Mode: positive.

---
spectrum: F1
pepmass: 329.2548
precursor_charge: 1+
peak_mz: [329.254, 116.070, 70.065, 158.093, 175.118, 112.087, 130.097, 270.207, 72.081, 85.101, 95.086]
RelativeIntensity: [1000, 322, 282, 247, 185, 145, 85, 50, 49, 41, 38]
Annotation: C16H33N4O3+; most likely C16H32N4O3 as [M+H]+. No structure assigned. Likely class: Carboxylic acids and derivatives. Elutes at 8.7 min.
Annotated peaks: 70.065 C4H8N+; 72.081 C4H10N+; 85.101 C6H13+; 95.086 C7H11+; 112.087 C5H10N3+; 116.070 C5H10NO2+; 130.097 C5H12N3O+; 158.093 C6H12N3O2+; 175.118 C6H15N4O2+; 270.207 C15H28NO3+ (CH5N3 lost); 329.254 C16H33N4O3+ precursor

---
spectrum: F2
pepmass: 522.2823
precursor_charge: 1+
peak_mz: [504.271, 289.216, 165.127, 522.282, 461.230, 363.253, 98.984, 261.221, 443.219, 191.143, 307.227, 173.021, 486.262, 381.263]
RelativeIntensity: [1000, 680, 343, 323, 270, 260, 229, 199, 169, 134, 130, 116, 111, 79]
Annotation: C24H45NO9P+; most likely C24H44NO9P as [M+H]+. No structure assigned. Likely class: Glycerophospholipids. Elutes at 9.8 min.
Annotated peaks: 98.984 H4O4P+; 165.127 C11H17O+; 173.021 C3H10O6P+; 191.143 C13H19O+; 261.221 C18H29O+; 289.216 C19H29O2+; 307.227 C19H31O3+; 363.253 C22H35O4+; 381.263 C22H37O5+; 443.219 C22H36O7P+ (C2H9NO2 lost); 461.230 C22H38O8P+ (C2H7NO lost); 486.262 C24H41NO7P+ (2 H2O lost); 504.271 C24H43NO8P+ (H2O lost); 522.282 C24H45NO9P+ precursor

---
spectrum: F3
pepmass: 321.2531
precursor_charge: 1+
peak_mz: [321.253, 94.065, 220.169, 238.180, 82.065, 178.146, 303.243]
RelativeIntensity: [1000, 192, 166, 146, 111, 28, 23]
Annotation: Best ion formula, uncertain: C19H33N2O2+. Elutes at 10.0 min.
Annotated peaks: 82.065 C5H8N+; 94.065 C6H8N+; 178.146 C11H18N2+•; 220.169 C14H22NO+; 238.180 C14H24NO2+ (C5H9N lost); 303.243 C19H31N2O+ (H2O lost); 321.253 C19H33N2O2+ precursor

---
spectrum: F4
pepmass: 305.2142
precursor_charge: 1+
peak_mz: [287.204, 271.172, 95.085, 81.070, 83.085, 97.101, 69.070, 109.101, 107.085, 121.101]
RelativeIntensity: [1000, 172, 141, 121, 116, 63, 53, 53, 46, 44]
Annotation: C16H33O3S+; most likely C16H32O3S as [M+H]+. No structure assigned. Elutes at 11.1 min.
Annotated peaks: 69.070 C5H9+; 81.070 C6H9+; 83.085 C6H11+; 95.085 C7H11+; 97.101 C7H13+; 107.085 C8H11+; 109.101 C8H13+; 271.172 C15H27O2S+ (CH6O lost); 287.204 C16H31O2S+ (H2O lost)

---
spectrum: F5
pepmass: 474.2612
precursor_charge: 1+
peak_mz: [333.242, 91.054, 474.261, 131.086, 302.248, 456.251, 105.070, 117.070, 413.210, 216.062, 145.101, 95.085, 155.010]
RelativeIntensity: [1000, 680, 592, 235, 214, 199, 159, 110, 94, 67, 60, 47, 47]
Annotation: Fragments are those of a lysophosphatidylethanolamine. Mass fits LPE 18:4, C23H40NO7P, as [M+H]+. Double-bond position and branching are not determined. Elutes at 11.4 min.
Annotated peaks: 91.054 C7H7+; 95.085 C7H11+; 105.070 C8H9+; 117.070 C9H9+; 131.086 C10H11+; 145.101 C11H13+; 155.010 C3H8O5P+; 302.248 C20H32NO+; 333.242 C21H33O3+; 413.210 C21H34O6P+ (C2H7NO lost); 456.251 C23H39NO6P+ (H2O lost); 474.261 C23H41NO7P+ precursor

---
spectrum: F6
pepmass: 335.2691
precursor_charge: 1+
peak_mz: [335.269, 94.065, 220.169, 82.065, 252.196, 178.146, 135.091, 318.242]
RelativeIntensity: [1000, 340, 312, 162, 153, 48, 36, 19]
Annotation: Best ion formula, uncertain: C20H35N2O2+. Elutes at 11.5 min.
Annotated peaks: 82.065 C5H8N+; 94.065 C6H8N+; 135.091 C8H11N2+; 178.146 C11H18N2+•; 220.169 C14H22NO+; 252.196 C15H26NO2+ (C5H9N lost); 318.242 C20H32NO2+ (NH3 lost); 335.269 C20H35N2O2+ precursor

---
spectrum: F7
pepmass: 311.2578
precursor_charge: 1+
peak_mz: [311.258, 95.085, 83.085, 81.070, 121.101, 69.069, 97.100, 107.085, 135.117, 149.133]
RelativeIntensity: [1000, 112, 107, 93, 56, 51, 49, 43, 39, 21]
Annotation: Ion formula C19H35O3+; adduct and structure open. Likely class: Glycerolipids. Elutes at 11.6 min.
Annotated peaks: 69.069 C5H9+; 81.070 C6H9+; 83.085 C6H11+; 95.085 C7H11+; 97.100 C7H13+; 107.085 C8H11+; 135.117 C10H15+; 149.133 C11H17+; 311.258 C19H35O3+ precursor

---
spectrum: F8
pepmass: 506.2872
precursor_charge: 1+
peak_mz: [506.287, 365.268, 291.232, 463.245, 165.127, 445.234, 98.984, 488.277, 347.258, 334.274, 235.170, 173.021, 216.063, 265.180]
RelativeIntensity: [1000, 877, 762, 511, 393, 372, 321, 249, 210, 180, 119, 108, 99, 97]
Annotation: C24H45NO8P+; most likely C24H44NO8P as [M+H]+. No structure assigned. Likely class: Glycerophospholipids. Elutes at 12.2 min.
Annotated peaks: 98.984 H4O4P+; 165.127 C11H17O+; 173.021 C3H10O6P+; 216.063 C5H15NO6P+; 235.170 C15H23O2+; 265.180 C16H25O3+; 291.232 C19H31O2+; 334.274 C21H36NO2+; 347.258 C22H35O3+; 365.268 C22H37O4+; 445.234 C22H38O7P+ (C2H7NO lost); 463.245 C22H40O8P+ (C2H5N lost); 488.277 C24H43NO7P+ (H2O lost); 506.287 C24H45NO8P+ precursor
Candidates for C24H44NO8P [M+H]+, with the chance of each: 0.11 CCCCCc1cc(C)c(CCCCCCCCC(=O)OCC(O)COP(=O)(O)OCCN)o1 (in silico); 0.03 CCCCCc1cc(C)c(CCCCCCCCC(=O)OC(CO)COP(=O)(O)OCCN)o1 (in silico); 0.86 something else

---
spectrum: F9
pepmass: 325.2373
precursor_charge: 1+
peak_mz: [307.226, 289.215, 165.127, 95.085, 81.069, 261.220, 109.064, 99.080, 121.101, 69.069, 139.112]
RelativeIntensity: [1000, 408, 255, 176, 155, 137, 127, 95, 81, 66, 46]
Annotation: C19H33O4+; most likely C19H32O4 as [M+H]+. No structure assigned. Elutes at 12.4 min.
Annotated peaks: 69.069 C5H9+; 81.069 C6H9+; 95.085 C7H11+; 99.080 C6H11O+; 109.064 C7H9O+; 139.112 C9H15O+; 165.127 C11H17O+; 289.215 C19H29O2+ (2 H2O lost); 307.226 C19H31O3+ (H2O lost)

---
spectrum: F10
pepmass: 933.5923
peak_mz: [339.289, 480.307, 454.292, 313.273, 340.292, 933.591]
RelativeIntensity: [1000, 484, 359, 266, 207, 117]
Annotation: Not annotated. Elutes at 12.8 min.

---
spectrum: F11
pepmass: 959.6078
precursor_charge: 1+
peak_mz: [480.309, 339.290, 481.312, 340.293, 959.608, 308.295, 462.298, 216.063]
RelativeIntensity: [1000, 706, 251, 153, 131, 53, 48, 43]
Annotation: Ion formula C46H93N2O14P2+; adduct and structure open. Likely class: Glycerophospholipids. Elutes at 13.0 min.
Annotated peaks: 216.063 C5H15NO6P+; 308.295 C20H38NO+; 339.290 C21H39O3+; 462.298 C23H45NO6P+; 480.309 C23H47NO7P+; 959.608 C46H93N2O14P2+ precursor

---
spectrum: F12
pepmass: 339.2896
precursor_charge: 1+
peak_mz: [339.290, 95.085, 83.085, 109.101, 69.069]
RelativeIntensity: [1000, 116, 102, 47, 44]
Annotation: Ion formula C21H39O3+; adduct and structure open. Elutes at 13.0 min.
Annotated peaks: 69.069 C5H9+; 83.085 C6H11+; 95.085 C7H11+; 109.101 C8H13+; 339.290 C21H39O3+ precursor

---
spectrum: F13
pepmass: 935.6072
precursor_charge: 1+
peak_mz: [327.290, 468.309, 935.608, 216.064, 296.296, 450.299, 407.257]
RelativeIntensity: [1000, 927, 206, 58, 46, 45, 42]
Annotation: Ion formula C44H93N2O14P2+; adduct and structure open. Likely class: Glycerophospholipids. Elutes at 13.2 min.
Annotated peaks: 216.064 C5H15NO6P+; 327.290 C20H39O3+; 935.608 C44H93N2O14P2+ precursor

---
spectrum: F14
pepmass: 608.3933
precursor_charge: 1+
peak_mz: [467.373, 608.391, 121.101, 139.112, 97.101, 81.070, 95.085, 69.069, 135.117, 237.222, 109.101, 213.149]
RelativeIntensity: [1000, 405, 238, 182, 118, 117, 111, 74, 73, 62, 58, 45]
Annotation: Ion formula C30H59NO9P+; adduct and structure open. Likely class: Glycerophospholipids. Elutes at 13.2 min.
Annotated peaks: 69.069 C5H9+; 81.070 C6H9+; 95.085 C7H11+; 97.101 C7H13+; 109.101 C8H13+; 135.117 C10H15+; 139.112 C9H15O+; 213.149 C12H21O3+; 467.373 C28H51O5+; 608.391 C30H59NO9P+ precursor

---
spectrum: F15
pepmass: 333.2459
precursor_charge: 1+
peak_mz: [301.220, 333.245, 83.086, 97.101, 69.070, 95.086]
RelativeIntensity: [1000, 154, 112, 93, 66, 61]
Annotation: Best formula C18H36O3S as [M+H]+; not identified further. Elutes at 13.6 min.
Annotated peaks: 69.070 C5H9+; 83.086 C6H11+; 95.086 C7H11+; 97.101 C7H13+; 301.220 C17H33O2S+ (CH4O lost); 333.245 C18H37O3S+ precursor

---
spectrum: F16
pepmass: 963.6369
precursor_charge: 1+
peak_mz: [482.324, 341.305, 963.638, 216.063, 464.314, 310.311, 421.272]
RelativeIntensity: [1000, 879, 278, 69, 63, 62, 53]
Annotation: Ion formula C46H97N2O14P2+; adduct and structure open. Likely class: Glycerophospholipids. Elutes at 13.9 min.
Annotated peaks: 216.063 C5H15NO6P+; 310.311 C20H40NO+; 341.305 C21H41O3+; 482.324 C23H49NO7P+; 963.638 C46H97N2O14P2+ precursor

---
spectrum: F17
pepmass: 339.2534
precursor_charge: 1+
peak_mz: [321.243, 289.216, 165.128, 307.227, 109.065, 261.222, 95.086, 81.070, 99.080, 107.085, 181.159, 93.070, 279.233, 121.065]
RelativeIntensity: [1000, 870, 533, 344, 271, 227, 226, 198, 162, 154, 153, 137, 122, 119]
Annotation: Ion formula C20H35O4+; adduct and structure open. Elutes at 14.3 min.
Annotated peaks: 81.070 C6H9+; 93.070 C7H9+; 95.086 C7H11+; 99.080 C6H11O+; 107.085 C8H11+; 109.065 C7H9O+; 121.065 C8H9O+; 165.128 C11H17O+; 181.159 C12H21O+; 261.222 C18H29O+ (C2H6O3 lost); 279.233 C18H31O2+ (C2H4O2 lost); 289.216 C19H29O2+ (CH6O2 lost); 307.227 C19H31O3+ (CH4O lost); 321.243 C20H33O3+ (H2O lost)

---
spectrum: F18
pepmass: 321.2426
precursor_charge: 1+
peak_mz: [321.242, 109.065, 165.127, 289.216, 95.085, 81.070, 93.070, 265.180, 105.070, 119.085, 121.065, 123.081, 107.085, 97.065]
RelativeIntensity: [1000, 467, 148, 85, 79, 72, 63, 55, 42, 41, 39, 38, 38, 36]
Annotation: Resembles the [M+H]+ spectrum of Methyltestosterone (CC12CCC(=O)C=C1CCC1C2CCC2(C)C1CCC2(C)O, m/z 303.2319); the precursor differs by +H2O. That gives C20H33O3+. The formula is firmer than the structure. Elutes at 14.5 min.
Annotated peaks: 81.070 C6H9+; 93.070 C7H9+; 95.085 C7H11+; 97.065 C6H9O+; 105.070 C8H9+; 107.085 C8H11+; 109.065 C7H9O+; 119.085 C9H11+; 121.065 C8H9O+; 123.081 C8H11O+; 165.127 C11H17O+; 321.242 C20H33O3+ precursor

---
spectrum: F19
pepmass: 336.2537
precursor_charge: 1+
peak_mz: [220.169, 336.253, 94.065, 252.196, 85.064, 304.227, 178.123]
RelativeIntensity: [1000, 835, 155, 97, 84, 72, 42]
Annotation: C20H34NO3+; most likely C20H33NO3 as [M+H]+. No structure assigned. Elutes at 14.5 min.
Annotated peaks: 85.064 C5H9O+; 94.065 C6H8N+; 178.123 C11H16NO+; 220.169 C14H22NO+; 252.196 C15H26NO2+ (C5H8O lost); 304.227 C19H30NO2+ (CH4O lost); 336.253 C20H34NO3+ precursor

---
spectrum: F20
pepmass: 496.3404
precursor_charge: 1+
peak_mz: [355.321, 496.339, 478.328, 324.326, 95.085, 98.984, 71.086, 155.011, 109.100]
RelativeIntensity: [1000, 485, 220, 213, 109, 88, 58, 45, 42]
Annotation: Fragments are those of a lysophosphatidylethanolamine. Mass fits LPE 19:0, C24H50NO7P, as [M+H]+. The spectrum gives chain length, not branching or attachment site. Elutes at 14.6 min.
Annotated peaks: 71.086 C5H11+; 95.085 C7H11+; 98.984 H4O4P+; 109.100 C8H13+; 155.011 C3H8O5P+; 324.326 C21H42NO+; 355.321 C22H43O3+; 478.328 C24H49NO6P+ (H2O lost); 496.339 C24H51NO7P+ precursor

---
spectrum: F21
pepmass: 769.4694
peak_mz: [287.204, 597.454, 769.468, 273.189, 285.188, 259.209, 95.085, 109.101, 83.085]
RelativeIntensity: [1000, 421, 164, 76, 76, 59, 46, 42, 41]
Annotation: Unassigned. Elutes at 15.6 min.

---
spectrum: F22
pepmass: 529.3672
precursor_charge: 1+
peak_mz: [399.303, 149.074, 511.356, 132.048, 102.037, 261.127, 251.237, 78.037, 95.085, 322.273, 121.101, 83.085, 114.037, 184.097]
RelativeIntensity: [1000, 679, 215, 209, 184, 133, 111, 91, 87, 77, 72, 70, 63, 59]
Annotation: C28H53N2O5S+; most likely C28H52N2O5S as [M+H]+. No structure assigned. Likely class: Fatty Acyls. Elutes at 15.7 min.
Annotated peaks: 78.037 C2H8NS+; 83.085 C6H11+; 95.085 C7H11+; 102.037 C4H8NS+; 114.037 C5H8NS+; 132.048 C5H10NOS+; 149.074 C5H13N2OS+; 184.097 C9H14NO3+; 251.237 C17H31O+; 322.273 C20H36NO2+; 399.303 C22H43N2O2S+; 511.356 C28H51N2O4S+ (H2O lost)
Candidates for C28H52N2O5S [M+H]+, with the chance of each: 0.12 CCCCCCC=CCCCCCCCCC(=O)SCCNC(=O)CCNC(=O)C(O)C(C)(C)CO (in silico); 0.88 something else

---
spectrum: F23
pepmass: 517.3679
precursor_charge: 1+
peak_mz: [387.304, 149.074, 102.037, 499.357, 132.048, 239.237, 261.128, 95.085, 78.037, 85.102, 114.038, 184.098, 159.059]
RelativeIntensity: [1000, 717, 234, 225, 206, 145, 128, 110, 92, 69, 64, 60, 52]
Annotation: C27H53N2O5S+; most likely C27H52N2O5S as [M+H]+. No structure assigned. Likely class: Fatty Acyls. Elutes at 16.0 min.
Annotated peaks: 78.037 C2H8NS+; 85.102 C6H13+; 95.085 C7H11+; 102.037 C4H8NS+; 114.038 C5H8NS+; 132.048 C5H10NOS+; 149.074 C5H13N2OS+; 159.059 C6H11N2OS+; 184.098 C9H14NO3+; 239.237 C16H31O+; 387.304 C21H43N2O2S+; 499.357 C27H51N2O4S+ (H2O lost)
Candidates for C27H52N2O5S [M+H]+, with the chance of each: 0.14 CCCCCCCCCCCCCCCC(=O)SCCNC(=O)CCNC(=O)C(O)C(C)(C)CO (in silico); 0.03 CC(C)CCCCCCCCCCCCC(=O)SCCNC(=O)CCNC(=O)C(O)C(C)(C)CO (in silico); 0.83 something else

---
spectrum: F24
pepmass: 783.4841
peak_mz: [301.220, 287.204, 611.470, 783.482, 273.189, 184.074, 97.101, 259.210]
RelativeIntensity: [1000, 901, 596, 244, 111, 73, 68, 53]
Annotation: No annotation. Elutes at 16.1 min.

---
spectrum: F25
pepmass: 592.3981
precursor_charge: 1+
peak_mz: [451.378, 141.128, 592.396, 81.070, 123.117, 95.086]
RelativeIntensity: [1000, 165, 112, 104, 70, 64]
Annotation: Level 3: PE 25:1 | C30H58NO8P | [M+H]+. Elutes at 16.2 min.
Annotated peaks: 81.070 C6H9+; 95.086 C7H11+; 123.117 C9H15+; 141.128 C9H17O+; 451.378 C28H51O4+; 592.396 C30H59NO8P+ precursor

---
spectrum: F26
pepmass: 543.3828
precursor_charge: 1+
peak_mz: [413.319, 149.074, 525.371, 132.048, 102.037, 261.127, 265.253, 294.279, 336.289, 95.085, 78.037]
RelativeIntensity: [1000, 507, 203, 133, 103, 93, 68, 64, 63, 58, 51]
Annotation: C29H55N2O5S+; most likely C29H54N2O5S as [M+H]+. No structure assigned. Likely class: Fatty Acyls. Elutes at 16.3 min.
Annotated peaks: 78.037 C2H8NS+; 95.085 C7H11+; 102.037 C4H8NS+; 132.048 C5H10NOS+; 149.074 C5H13N2OS+; 265.253 C18H33O+; 294.279 C19H36NO+; 336.289 C21H38NO2+; 413.319 C23H45N2O2S+; 525.371 C29H53N2O4S+ (H2O lost)
Candidates for C29H54N2O5S [M+H]+, with the chance of each: 0.17 CCCCCCCCC=CCCCCCCCC(=O)SCCNC(=O)CCNC(=O)C(O)C(C)(C)CO (in silico); 0.83 something else

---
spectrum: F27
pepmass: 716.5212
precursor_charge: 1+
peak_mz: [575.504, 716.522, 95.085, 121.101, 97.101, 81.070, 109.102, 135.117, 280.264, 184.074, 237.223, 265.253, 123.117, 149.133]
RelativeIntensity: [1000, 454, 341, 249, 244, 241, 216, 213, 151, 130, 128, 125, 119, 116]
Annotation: Ion formula C39H75NO8P+; adduct and structure open. Likely class: Glycerophospholipids. Elutes at 16.5 min.
Annotated peaks: 81.070 C6H9+; 95.085 C7H11+; 97.101 C7H13+; 109.102 C8H13+; 123.117 C9H15+; 135.117 C10H15+; 149.133 C11H17+; 184.074 C5H15NO4P+; 265.253 C18H33O+; 280.264 C18H34NO+; 575.504 C37H67O4+; 716.522 C39H75NO8P+ precursor

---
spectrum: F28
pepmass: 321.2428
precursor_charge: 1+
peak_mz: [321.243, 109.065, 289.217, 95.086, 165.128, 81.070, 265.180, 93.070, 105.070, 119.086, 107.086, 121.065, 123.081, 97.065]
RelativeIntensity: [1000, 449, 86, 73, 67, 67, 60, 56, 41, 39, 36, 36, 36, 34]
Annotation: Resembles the [M+H-H2O]+ spectrum of 1-Naphthalenepentanoic acid, decahydro-2-hydroxy-beta,2,5,5,8a-pentamethyl-, (betaS,1R,2R,8aS)- (CC(CCC1C(C)(O)CCC2C(C)(C)CCCC21C)CC(=O)O, m/z 307.2632); the precursor differs by +O -H2. That gives C20H33O3+. The formula is firmer than the structure. Elutes at 16.7 min.
Annotated peaks: 81.070 C6H9+; 93.070 C7H9+; 95.086 C7H11+; 97.065 C6H9O+; 105.070 C8H9+; 107.086 C8H11+; 109.065 C7H9O+; 119.086 C9H11+; 121.065 C8H9O+; 123.081 C8H11O+; 165.128 C11H17O+; 265.180 C16H25O3+ (C4H8 lost); 321.243 C20H33O3+ precursor

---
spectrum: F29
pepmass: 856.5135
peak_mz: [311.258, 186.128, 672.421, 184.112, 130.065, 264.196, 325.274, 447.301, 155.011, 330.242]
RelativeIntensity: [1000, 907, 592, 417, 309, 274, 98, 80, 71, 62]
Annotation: Not annotated. Elutes at 17.2 min.

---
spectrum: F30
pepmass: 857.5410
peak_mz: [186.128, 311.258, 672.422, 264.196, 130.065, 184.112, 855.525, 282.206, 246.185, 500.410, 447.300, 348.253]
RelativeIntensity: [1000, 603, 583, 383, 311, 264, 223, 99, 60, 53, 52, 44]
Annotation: No confident match or formula. Elutes at 17.3 min.

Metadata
Source: Vibrio
Acquired on: impact II
Strain: Of5-H9
Extract: Lyophilized
Medium: agar
Study: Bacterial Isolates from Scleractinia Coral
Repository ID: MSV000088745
